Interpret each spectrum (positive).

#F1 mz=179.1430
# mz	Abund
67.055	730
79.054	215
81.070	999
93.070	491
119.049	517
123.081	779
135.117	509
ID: Composition C12H19O+; not identified further. (p = 0.95).
Peak formulas, by exact mass: 67.055: C5H7+; 79.054: C6H7+; 81.070: C6H9+; 93.070: C7H9+; 123.081: C8H11O+; 135.117: C10H15+

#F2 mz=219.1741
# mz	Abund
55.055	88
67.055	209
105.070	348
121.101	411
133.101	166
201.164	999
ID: Composition C15H23O+; not identified further. (p = 0.98).
Peak formulas, by exact mass: 55.055: C4H7+; 67.055: C5H7+; 105.070: C8H9+; 121.101: C9H13+; 133.101: C10H13+; 201.164: C15H21+

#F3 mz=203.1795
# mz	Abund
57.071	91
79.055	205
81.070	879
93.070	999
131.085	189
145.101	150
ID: Composition C15H23+; not identified further. (p = 1.00).
Peak formulas, by exact mass: 57.071: C4H9+; 79.055: C6H7+; 81.070: C6H9+; 93.070: C7H9+; 131.085: C10H11+; 145.101: C11H13+

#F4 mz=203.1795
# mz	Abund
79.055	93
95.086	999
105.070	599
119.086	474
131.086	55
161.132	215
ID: Composition C15H23+; not identified further. (p = 1.00).
Peak formulas, by exact mass: 79.055: C6H7+; 95.086: C7H11+; 105.070: C8H9+; 119.086: C9H11+; 131.086: C10H11+; 161.132: C12H17+
